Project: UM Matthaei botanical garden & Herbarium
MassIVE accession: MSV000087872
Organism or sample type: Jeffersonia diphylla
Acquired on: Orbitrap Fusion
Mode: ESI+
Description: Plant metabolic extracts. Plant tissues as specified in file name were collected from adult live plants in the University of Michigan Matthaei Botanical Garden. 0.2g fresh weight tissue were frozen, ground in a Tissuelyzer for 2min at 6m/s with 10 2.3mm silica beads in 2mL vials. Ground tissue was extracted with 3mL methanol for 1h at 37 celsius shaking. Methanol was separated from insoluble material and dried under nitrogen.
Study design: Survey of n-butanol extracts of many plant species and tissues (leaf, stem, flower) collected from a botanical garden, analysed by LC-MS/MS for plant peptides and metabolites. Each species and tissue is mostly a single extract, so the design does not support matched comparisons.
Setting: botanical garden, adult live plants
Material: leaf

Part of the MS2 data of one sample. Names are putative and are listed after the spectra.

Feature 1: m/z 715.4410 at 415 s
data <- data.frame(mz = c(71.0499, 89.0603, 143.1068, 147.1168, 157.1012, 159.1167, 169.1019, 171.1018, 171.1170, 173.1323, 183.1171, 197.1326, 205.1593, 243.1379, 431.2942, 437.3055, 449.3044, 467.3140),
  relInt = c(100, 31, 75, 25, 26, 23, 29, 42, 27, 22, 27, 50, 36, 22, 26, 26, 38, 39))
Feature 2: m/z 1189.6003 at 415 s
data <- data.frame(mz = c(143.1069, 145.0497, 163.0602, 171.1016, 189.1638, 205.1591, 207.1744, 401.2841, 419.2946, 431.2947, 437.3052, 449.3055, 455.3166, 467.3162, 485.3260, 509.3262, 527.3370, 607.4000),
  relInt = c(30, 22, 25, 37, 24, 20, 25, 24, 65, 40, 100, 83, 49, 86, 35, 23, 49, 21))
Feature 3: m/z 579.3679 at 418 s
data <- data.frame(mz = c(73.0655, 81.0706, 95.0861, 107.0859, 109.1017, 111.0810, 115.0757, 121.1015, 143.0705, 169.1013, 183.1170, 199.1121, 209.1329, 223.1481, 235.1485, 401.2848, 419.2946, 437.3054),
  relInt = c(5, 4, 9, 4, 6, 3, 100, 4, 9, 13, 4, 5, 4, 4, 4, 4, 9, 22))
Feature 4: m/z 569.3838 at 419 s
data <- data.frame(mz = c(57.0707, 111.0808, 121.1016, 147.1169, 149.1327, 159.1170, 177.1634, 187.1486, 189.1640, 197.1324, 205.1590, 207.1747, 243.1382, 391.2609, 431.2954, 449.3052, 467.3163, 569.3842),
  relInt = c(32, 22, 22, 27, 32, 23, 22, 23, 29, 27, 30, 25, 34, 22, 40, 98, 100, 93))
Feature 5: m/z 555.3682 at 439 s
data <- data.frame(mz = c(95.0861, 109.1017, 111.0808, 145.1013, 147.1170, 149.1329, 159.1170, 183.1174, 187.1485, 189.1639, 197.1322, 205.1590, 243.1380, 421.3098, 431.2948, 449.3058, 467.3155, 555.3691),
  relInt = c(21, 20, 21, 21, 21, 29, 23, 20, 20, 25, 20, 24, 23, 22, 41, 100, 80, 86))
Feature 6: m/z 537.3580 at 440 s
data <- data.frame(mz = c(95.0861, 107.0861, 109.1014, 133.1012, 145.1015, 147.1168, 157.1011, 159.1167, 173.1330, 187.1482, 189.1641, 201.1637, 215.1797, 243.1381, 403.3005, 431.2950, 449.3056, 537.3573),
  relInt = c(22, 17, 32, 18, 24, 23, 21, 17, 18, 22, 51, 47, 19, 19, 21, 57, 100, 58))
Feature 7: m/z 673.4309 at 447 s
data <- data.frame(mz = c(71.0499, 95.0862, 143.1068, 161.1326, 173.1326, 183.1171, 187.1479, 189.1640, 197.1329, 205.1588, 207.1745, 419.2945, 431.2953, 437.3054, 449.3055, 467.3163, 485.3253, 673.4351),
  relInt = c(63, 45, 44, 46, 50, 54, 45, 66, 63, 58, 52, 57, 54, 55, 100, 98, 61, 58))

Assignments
1 (715.4410): Composition C41H63O10+; not identified further. Estimated probability 0.96.
Peak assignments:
- 71.0499: C4H7O+
- 143.1068: C8H15O2+
- 157.1012: C12H13+
- 169.1019: C13H13+
- 171.1018: C9H15O3+
- 171.1170: C13H15+
- 183.1171: C14H15+
- 197.1326: C15H17+
- 243.1379: C16H19O2+
- 431.2942: C30H39O2+
- 437.3055: C29H41O3+
- 449.3044: C30H41O3+
- 467.3140: C30H43O4+
2 (1189.6003): Composition C58H93O25+; not identified further. Estimated probability 0.99.
Peak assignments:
- 143.1069: C8H15O2+
- 145.0497: C6H9O4+
- 163.0602: C6H11O5+
- 171.1016: C9H15O3+
- 207.1744: C14H23O+
- 401.2841: C29H37O+
- 419.2946: C29H39O2+
- 431.2947: C30H39O2+
- 437.3052: C29H41O3+
- 449.3055: C30H41O3+
- 455.3166: C29H43O4+
- 467.3162: C30H43O4+
- 485.3260: C30H45O5+
- 509.3262: C32H45O5+
3 (579.3679): Composition C36H51O6+; not identified further.
Peak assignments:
- 73.0655: C4H9O+
- 81.0706: C6H9+
- 95.0861: C7H11+
- 109.1017: C8H13+
- 115.0757: C6H11O2+
- 143.0705: C7H11O3+
- 169.1013: C13H13+
- 199.1121: C14H15O+
- 223.1481: C17H19+
- 401.2848: C29H37O+ (C7H14O5 lost)
- 419.2946: C29H39O2+ (C7H12O4 lost)
- 437.3054: C29H41O3+ (C7H10O3 lost)
4 (569.3838): Composition C35H53O6+; not identified further. Estimated probability 1.00.
Peak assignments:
- 57.0707: C4H9+
- 111.0808: C7H11O+
- 177.1634: C13H21+
- 197.1324: C15H17+
- 207.1747: C14H23O+
- 243.1382: C16H19O2+
- 449.3052: C30H41O3+ (C5H12O3 lost)
- 467.3163: C30H43O4+ (C5H10O2 lost)
- 569.3842: precursor
5 (555.3682): Composition C34H51O6+; not identified further. Estimated probability 0.99.
Peak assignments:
- 95.0861: C7H11+
- 109.1017: C8H13+
- 111.0808: C7H11O+
- 145.1013: C11H13+
- 183.1174: C14H15+
- 197.1322: C15H17+
- 243.1380: C16H19O2+
- 421.3098: C29H41O2+ (C5H10O4 lost)
- 449.3058: C30H41O3+ (C4H10O3 lost)
- 467.3155: C30H43O4+ (C4H8O2 lost)
- 555.3691: precursor
6 (537.3580): Tentative composition C34H49O5+. Estimated probability 0.82.
Peak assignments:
- 95.0861: C7H11+
- 107.0861: C8H11+
- 109.1014: C8H13+
- 145.1015: C11H13+
- 157.1011: C12H13+
- 215.1797: C16H23+
- 243.1381: C16H19O2+
- 403.3005: C29H39O+ (C5H10O4 lost)
- 431.2950: C30H39O2+ (C4H10O3 lost)
- 449.3056: C30H41O3+ (C4H8O2 lost)
- 537.3573: precursor
7 (673.4309): Composition C39H61O9+; not identified further.
Peak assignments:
- 71.0499: C4H7O+
- 95.0862: C7H11+
- 143.1068: C8H15O2+
- 183.1171: C14H15+
- 197.1329: C15H17+
- 207.1745: C14H23O+
- 419.2945: C29H39O2+
- 437.3054: C29H41O3+
- 449.3055: C30H41O3+
- 467.3163: C30H43O4+
- 485.3253: C30H45O5+ (C9H16O4 lost)
- 673.4351: precursor
